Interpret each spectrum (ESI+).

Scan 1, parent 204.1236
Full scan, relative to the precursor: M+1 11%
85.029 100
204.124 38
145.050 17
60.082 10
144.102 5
Ion formula C9H18NO4+; adduct and structure open. Likely class: Carboxylic acids and derivatives. tR 5.1 min. Collision energy 35.
Peaks:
60.082 C3H10N+ loss of C6H8O4
85.029 C4H5O2+ loss of C5H13NO2
144.102 C7H14NO2+ loss of C2H4O2
145.050 C6H9O4+ loss of C3H9N
204.124 C9H18NO4+ (precursor)

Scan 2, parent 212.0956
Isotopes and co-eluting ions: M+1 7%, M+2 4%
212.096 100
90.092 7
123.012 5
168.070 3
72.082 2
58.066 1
Ion formula C7H18NO4S+; adduct and structure open. Likely class: Organic sulfonic acids and derivatives. tR 5.2 min. Collision energy 35.
Peaks:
58.066 C3H8N+ loss of C4H10O4S
72.082 C4H10N+ loss of C3H8O4S
90.092 C4H12NO+ loss of C3H6O3S
123.012 C3H7O3S+ loss of C4H11NO
168.070 C5H14NO3S+ loss of C2H4O
212.096 C7H18NO4S+ (precursor)

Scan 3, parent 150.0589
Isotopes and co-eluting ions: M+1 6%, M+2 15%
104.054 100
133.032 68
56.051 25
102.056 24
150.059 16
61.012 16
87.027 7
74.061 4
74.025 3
Putatively Methionine (C5H11NO2S, [M+H]+): CSCCC(N)C(=O)O. Belongs to Carboxylic acids and derivatives. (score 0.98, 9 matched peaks). tR 5.5 min. Collision energy 35.
Peaks:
56.051 C3H6N+ loss of C2H6O2S
61.012 C2H5S+ loss of C3H7NO2
74.025 C2H4NO2+ loss of C3H8S
74.061 C3H8NO+ loss of C2H4OS
87.027 C4H7S+ loss of CH5NO2
102.056 C4H8NO2+ loss of CH4S
104.054 C4H10NS+ loss of CH2O2
133.032 C5H9O2S+ loss of NH3
150.059 C5H12NO2S+ (precursor)

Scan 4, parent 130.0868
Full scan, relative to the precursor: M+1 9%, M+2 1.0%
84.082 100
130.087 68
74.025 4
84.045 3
Ion C6H12NO2+, likely [M+H]+ of C6H11NO2; structure open. Likely class: Carboxylic acids and derivatives. tR 5.5 min. Collision energy 35.
Possible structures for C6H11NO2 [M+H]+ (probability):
Pipecolic acid, O=C(O)C1CCCCN1: 31%
none of these: 69%
Peaks:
84.082 C5H10N+ loss of CH2O2
130.087 C6H12NO2+ (precursor)

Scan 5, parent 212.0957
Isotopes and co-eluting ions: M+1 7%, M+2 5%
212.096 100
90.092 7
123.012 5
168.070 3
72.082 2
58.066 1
Ion formula C7H18NO4S+; adduct and structure open. Likely class: Organic sulfonic acids and derivatives. tR 5.5 min. Collision energy 35.
Peaks:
58.066 C3H8N+ loss of C4H10O4S
72.082 C4H10N+ loss of C3H8O4S
90.092 C4H12NO+ loss of C3H6O3S
123.012 C3H7O3S+ loss of C4H11NO
168.070 C5H14NO3S+ loss of C2H4O
212.096 C7H18NO4S+ (precursor)

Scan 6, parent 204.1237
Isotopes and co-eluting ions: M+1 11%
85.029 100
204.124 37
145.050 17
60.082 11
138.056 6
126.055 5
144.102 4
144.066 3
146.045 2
Ion formula C9H18NO4+; adduct and structure open. Likely class: Carboxylic acids and derivatives. tR 5.6 min. Collision energy 35.
Peaks:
60.082 C3H10N+ loss of C6H8O4
85.029 C4H5O2+ loss of C5H13NO2
126.055 C6H8NO2+ loss of C3H10O2
138.056 C7H8NO2+ loss of C2H10O2
144.102 C7H14NO2+ loss of C2H4O2
145.050 C6H9O4+ loss of C3H9N
204.124 C9H18NO4+ (precursor)

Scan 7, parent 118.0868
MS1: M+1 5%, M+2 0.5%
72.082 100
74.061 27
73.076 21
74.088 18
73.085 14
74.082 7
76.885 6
Ion formula C5H12NO2+; adduct and structure open. Likely class: Carboxylic acids and derivatives. tR 5.7 min. Collision energy 35.
Peaks:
72.082 C4H10N+ loss of CH2O2
74.061 C3H8NO+ loss of C2H4O

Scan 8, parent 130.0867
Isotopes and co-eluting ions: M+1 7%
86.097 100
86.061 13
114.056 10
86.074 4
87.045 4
Ion formula C6H12NO2+; adduct and structure open. tR 5.8 min. Collision energy 35.
Peaks:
86.061 C4H8NO+ loss of C2H4O
86.097 C5H12N+ loss of CO2
114.056 C5H8NO2+ loss of CH4

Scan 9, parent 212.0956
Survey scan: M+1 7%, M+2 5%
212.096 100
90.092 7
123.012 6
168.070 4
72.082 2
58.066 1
Ion formula C7H18NO4S+; adduct and structure open. Likely class: Organic sulfonic acids and derivatives. tR 5.9 min. Collision energy 35.
Peaks:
58.066 C3H8N+ loss of C4H10O4S
72.082 C4H10N+ loss of C3H8O4S
90.092 C4H12NO+ loss of C3H6O3S
123.012 C3H7O3S+ loss of C4H11NO
168.070 C5H14NO3S+ loss of C2H4O
212.096 C7H18NO4S+ (precursor)

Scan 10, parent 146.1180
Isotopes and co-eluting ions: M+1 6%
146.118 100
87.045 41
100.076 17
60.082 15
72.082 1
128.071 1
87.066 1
Ion formula C7H16NO2+; adduct and structure open. tR 6.2 min. Collision energy 35.
Peaks:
60.082 C3H10N+ loss of C4H6O2
87.045 C4H7O2+ loss of C3H9N
100.076 C5H10NO+ loss of C2H6O
146.118 C7H16NO2+ (precursor)

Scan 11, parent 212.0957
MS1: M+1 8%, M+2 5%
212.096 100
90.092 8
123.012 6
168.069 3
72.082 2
Ion formula C7H18NO4S+; adduct and structure open. Likely class: Organic sulfonic acids and derivatives. tR 6.3 min. Collision energy 35.
Possible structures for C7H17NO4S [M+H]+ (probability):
C[N+](C)(CCO)CCCS(=O)(=O)[O-]: 30%
none of these: 70%
Peaks:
72.082 C4H10N+ loss of C3H8O4S
90.092 C4H12NO+ loss of C3H6O3S
123.012 C3H7O3S+ loss of C4H11NO
168.069 C5H14NO3S+ loss of C2H4O
212.096 C7H18NO4S+ (precursor)

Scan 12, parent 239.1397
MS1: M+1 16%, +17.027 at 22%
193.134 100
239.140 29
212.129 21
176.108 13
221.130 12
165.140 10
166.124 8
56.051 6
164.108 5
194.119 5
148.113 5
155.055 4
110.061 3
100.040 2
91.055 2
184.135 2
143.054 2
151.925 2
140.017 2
Ion formula C12H19N2O3+; adduct and structure open. Likely class: Carboxylic acids and derivatives. tR 6.3 min. Collision energy 35.
Possible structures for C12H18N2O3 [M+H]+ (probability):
O=C(O)C1C2CNCC(C2)C2CCCC(=O)N21: 4%
2-amino-6-(2-formyl-5-methylpyrrol-1-yl)hexanoic acid, Cc1ccc(C=O)n1CCCCC(N)C(=O)O (in silico): 4%
O=C(O)C1CC2(CN1)CC1(CCCC1)NC2=O: 3%
none of these: 89%
Peaks:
56.051 C3H6N+ loss of C9H13NO3
148.113 C10H14N+ loss of C2H5NO3
164.108 C10H14NO+ loss of C2H5NO2
165.140 C10H17N2+ loss of C2H2O3
166.124 C10H16NO+ loss of C2H3NO2
176.108 C11H14NO+ loss of CH5NO2
193.134 C11H17N2O+ loss of CH2O2
194.119 C11H16NO2+ loss of CH3NO
212.129 C11H18NO3+ loss of HCN
221.130 C12H17N2O2+ loss of H2O
239.140 C12H19N2O3+ (precursor)

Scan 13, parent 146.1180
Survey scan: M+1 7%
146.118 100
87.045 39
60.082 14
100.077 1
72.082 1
Ion formula C7H16NO2+; adduct and structure open. tR 6.5 min. Collision energy 35.
Peaks:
60.082 C3H10N+ loss of C4H6O2
87.045 C4H7O2+ loss of C3H9N
146.118 C7H16NO2+ (precursor)

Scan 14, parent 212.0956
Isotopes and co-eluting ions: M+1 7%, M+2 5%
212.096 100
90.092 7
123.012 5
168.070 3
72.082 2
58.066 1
Ion formula C7H18NO4S+; adduct and structure open. Likely class: Organic sulfonic acids and derivatives. tR 6.7 min. Collision energy 35.
Peaks:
58.066 C3H8N+ loss of C4H10O4S
72.082 C4H10N+ loss of C3H8O4S
90.092 C4H12NO+ loss of C3H6O3S
123.012 C3H7O3S+ loss of C4H11NO
168.070 C5H14NO3S+ loss of C2H4O
212.096 C7H18NO4S+ (precursor)

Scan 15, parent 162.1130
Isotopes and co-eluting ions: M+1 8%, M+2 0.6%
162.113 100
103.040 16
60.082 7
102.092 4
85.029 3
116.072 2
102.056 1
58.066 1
Ion formula C7H16NO3+; adduct and structure open. tR 6.8 min. Collision energy 35.
Peaks:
60.082 C3H10N+ loss of C4H6O3
85.029 C4H5O2+ loss of C3H11NO
102.056 C4H8NO2+ loss of C3H8O
102.092 C5H12NO+ loss of C2H4O2
103.040 C4H7O3+ loss of C3H9N
116.072 C5H10NO2+ loss of C2H6O
162.113 C7H16NO3+ (precursor)

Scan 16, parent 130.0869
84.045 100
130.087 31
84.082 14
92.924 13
Ion formula C6H12NO2+; adduct and structure open. tR 6.8 min. Collision energy 35.
Peaks:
84.045 C4H6NO+ loss of C2H6O
130.087 C6H12NO2+ (precursor)

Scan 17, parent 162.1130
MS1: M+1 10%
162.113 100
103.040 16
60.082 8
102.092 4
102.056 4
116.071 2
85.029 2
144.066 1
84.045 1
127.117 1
Ion formula C7H16NO3+; adduct and structure open. tR 7.1 min. Collision energy 35.
Peaks:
60.082 C3H10N+ loss of C4H6O3
84.045 C4H6NO+ loss of C3H10O2
85.029 C4H5O2+ loss of C3H11NO
102.056 C4H8NO2+ loss of C3H8O
102.092 C5H12NO+ loss of C2H4O2
103.040 C4H7O3+ loss of C3H9N
116.071 C5H10NO2+ loss of C2H6O
162.113 C7H16NO3+ (precursor)

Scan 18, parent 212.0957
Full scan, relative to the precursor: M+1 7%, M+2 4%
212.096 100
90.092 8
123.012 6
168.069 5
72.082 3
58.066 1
Ion formula C7H18NO4S+; adduct and structure open. Likely class: Organic sulfonic acids and derivatives. tR 7.2 min. Collision energy 35.
Peaks:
58.066 C3H8N+ loss of C4H10O4S
72.082 C4H10N+ loss of C3H8O4S
90.092 C4H12NO+ loss of C3H6O3S
123.012 C3H7O3S+ loss of C4H11NO
168.069 C5H14NO3S+ loss of C2H4O
212.096 C7H18NO4S+ (precursor)

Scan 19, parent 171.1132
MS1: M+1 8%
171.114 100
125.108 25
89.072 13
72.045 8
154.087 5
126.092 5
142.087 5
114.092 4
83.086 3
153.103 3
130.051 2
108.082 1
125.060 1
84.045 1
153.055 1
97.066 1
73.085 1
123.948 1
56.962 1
Ion formula C8H15N2O2+; adduct and structure open. tR 7.3 min. Collision energy 35.
Peaks:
72.045 C3H6NO+ loss of C5H9NO
83.086 C6H11+ loss of C2H4N2O2
84.045 C4H6NO+ loss of C4H9NO
89.072 C3H9N2O+ loss of C5H6O
108.082 C7H10N+ loss of CH5NO2
114.092 C6H12NO+ loss of C2H3NO
125.060 C7H9O2+ loss of CH6N2
125.108 C7H13N2+ loss of CH2O2
126.092 C7H12NO+ loss of CH3NO
142.087 C7H12NO2+ loss of CH3N
153.103 C8H13N2O+ loss of H2O
154.087 C8H12NO2+ loss of NH3
171.114 C8H15N2O2+ (precursor)

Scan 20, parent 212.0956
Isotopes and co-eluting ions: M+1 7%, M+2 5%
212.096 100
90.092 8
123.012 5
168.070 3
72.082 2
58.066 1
Ion formula C7H18NO4S+; adduct and structure open. Likely class: Organic sulfonic acids and derivatives. tR 7.6 min. Collision energy 35.
Peaks:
58.066 C3H8N+ loss of C4H10O4S
72.082 C4H10N+ loss of C3H8O4S
90.092 C4H12NO+ loss of C3H6O3S
123.012 C3H7O3S+ loss of C4H11NO
168.070 C5H14NO3S+ loss of C2H4O
212.096 C7H18NO4S+ (precursor)

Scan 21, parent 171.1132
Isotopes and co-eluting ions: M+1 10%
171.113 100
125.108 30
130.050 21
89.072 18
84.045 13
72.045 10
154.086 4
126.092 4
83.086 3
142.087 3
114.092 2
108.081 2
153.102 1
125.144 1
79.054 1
Ion formula C8H15N2O2+; adduct and structure open. tR 7.7 min. Collision energy 35.
Possible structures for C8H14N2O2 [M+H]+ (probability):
1,5-diazecane-2,6-dione, O=C1CCCCNC(=O)CCN1: 10%
none of these: 90%
Peaks:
72.045 C3H6NO+ loss of C5H9NO
83.086 C6H11+ loss of C2H4N2O2
84.045 C4H6NO+ loss of C4H9NO
89.072 C3H9N2O+ loss of C5H6O
108.081 C7H10N+ loss of CH5NO2
114.092 C6H12NO+ loss of C2H3NO
125.108 C7H13N2+ loss of CH2O2
126.092 C7H12NO+ loss of CH3NO
142.087 C7H12NO2+ loss of CH3N
154.086 C8H12NO2+ loss of NH3
171.113 C8H15N2O2+ (precursor)

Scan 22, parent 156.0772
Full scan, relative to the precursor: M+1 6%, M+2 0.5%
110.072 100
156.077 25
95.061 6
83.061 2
C6H9N3O2, seen as [M+H]+; assigned to histidine, NC(Cc1c[nH]cn1)C(=O)O. Likely class: Carboxylic acids and derivatives. tR 7.9 min. Collision energy 35.
Possible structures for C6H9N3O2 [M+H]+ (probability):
histidine, NC(Cc1c[nH]cn1)C(=O)O: 91%
none of these: 9%
Peaks:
95.061 C5H7N2+ loss of CH3NO2
110.072 C5H8N3+ histidine immonium
156.077 C6H10N3O2+ (precursor)

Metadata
Species: Mus musculus
MS platform: Thermo Q Exactive Orbitrap
Preparation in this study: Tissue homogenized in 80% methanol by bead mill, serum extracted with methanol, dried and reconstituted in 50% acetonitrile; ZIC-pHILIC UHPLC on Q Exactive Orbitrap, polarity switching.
Time: embryonic day 10
Health: diabetic pregnancy (hyperglycemic)
Genotype: Akita diabetic dam
Material: fetal heart
Treatment: 13C-glucose infusion of dam for 3 hours
Study: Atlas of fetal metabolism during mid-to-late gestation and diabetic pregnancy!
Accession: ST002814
